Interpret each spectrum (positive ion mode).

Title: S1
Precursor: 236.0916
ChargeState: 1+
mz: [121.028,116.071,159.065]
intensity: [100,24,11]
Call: Ion C12H14NO4+, likely [M+H]+ of C12H13NO4; structure open. RT 123 s.
Annotated peaks: 116.071 = C5H10NO2+ | 121.028 = C7H5O2+ | 159.065 = C7H11O4+ loss of C5H3N

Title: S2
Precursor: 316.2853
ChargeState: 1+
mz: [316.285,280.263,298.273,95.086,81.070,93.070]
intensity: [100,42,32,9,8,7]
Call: Ion C18H38NO3+, likely [M+H]+ of C18H37NO3; structure open. RT 283 s.
Annotated peaks: 81.070 = C6H9+ | 93.070 = C7H9+ | 95.086 = C7H11+ | 280.263 = C18H34NO+ loss of 2 H2O | 298.273 = C18H36NO2+ loss of H2O | 316.285 = C18H38NO3+ precursor
Possible structures for C18H37NO3 [M+H]+ (probability): 0.11 Prosopine, CC(O)CCCCCCCCCCC1CCC(O)C(CO)N1 | 0.03 2-(hydroxymethyl)-5-tridecylpyrrolidine-3,4-diol, CCCCCCCCCCCCCC1NC(CO)C(O)C1O | 0.86 other

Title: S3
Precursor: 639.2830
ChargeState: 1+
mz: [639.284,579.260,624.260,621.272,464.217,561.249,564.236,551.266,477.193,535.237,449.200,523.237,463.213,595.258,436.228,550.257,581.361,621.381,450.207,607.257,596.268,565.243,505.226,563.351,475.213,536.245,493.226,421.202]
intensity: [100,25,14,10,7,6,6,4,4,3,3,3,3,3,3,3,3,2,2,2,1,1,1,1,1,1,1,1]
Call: Ion C36H39N4O7+, likely [M+H]+ of C36H38N4O7; structure open. Likely class: Tetrapyrroles and derivatives. RT 323 s.
Annotated peaks: 436.228 = C30H30NO2+ | 449.200 = C33H25N2+ | 450.207 = C30H28NO3+ | 464.217 = C26H30N3O5+ | 523.237 = C33H33NO5+• | 535.237 = C34H33NO5+• | 551.266 = C33H35N4O4+ loss of C3H4O3 | 561.249 = C34H33N4O4+ loss of C2H6O3 | 564.236 = C33H32N4O5+• | 565.243 = C33H33N4O5+ loss of C3H6O2 | 579.260 = C34H35N4O5+ loss of C2H4O2 | 607.257 = C35H35N4O6+ loss of CH4O | 621.272 = C36H37N4O6+ loss of H2O | 624.260 = C35H36N4O7+• | 639.284 = C36H39N4O7+ precursor

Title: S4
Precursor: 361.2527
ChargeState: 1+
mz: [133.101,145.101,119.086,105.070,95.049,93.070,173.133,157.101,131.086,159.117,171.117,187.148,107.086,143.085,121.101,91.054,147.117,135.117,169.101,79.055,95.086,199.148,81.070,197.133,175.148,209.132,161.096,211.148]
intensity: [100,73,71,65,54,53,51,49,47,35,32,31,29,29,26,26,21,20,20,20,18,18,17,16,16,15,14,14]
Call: C21H38KO2+ fits the precursor and fragments; [M+K]+ of C21H38O2. Structure not assigned. RT 325 s.
Annotated peaks: 79.055 = C6H7+ | 81.070 = C6H9+ | 91.054 = C7H7+ | 93.070 = C7H9+ | 95.049 = C6H7O+ | 95.086 = C7H11+ | 105.070 = C8H9+ | 107.086 = C8H11+ | 119.086 = C9H11+ | 121.101 = C9H13+ | 131.086 = C10H11+ | 133.101 = C10H13+ | 135.117 = C10H15+ | 145.101 = C11H13+ | 147.117 = C11H15+ | 159.117 = C12H15+ | 173.133 = C13H17+ | 175.148 = C13H19+ | 187.148 = C14H19+

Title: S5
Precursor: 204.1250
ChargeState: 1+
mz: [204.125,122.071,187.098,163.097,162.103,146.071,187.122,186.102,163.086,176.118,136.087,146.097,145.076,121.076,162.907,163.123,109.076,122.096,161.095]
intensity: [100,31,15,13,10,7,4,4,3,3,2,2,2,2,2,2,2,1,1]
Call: The ion is C10H14N5+. RT 462 s.
Annotated peaks: 109.076 = C6H9N2+ loss of C4H5N3 | 121.076 = C7H9N2+ loss of C3H5N3 | 122.071 = C6H8N3+ loss of C4H6N2 | 122.096 = C8H12N+ loss of C2H2N4 | 136.087 = C7H10N3+ loss of C3H4N2 | 145.076 = C9H9N2+ loss of CH5N3 | 146.071 = C8H8N3+ loss of C2H6N2 | 162.103 = C9H12N3+ loss of CH2N2 | 163.097 = C8H11N4+ loss of C2H3N | 187.098 = C10H11N4+ loss of NH3 | 204.125 = C10H14N5+ precursor

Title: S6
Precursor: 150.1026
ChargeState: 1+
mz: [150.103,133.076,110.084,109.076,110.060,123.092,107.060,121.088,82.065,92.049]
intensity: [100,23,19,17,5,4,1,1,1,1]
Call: The ion is C8H12N3+. RT 463 s.
Annotated peaks: 107.060 = C6H7N2+ loss of C2H5N | 109.076 = C6H9N2+ loss of C2H3N | 123.092 = C7H11N2+ loss of HCN | 133.076 = C8H9N2+ loss of NH3 | 150.103 = C8H12N3+ precursor

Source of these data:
Source: Cucumis melo
MS platform: Q Exactive
Treatment: uninoculated control
Material: stem 2
Project: bacterized plants
Keywords: Bacterized plants
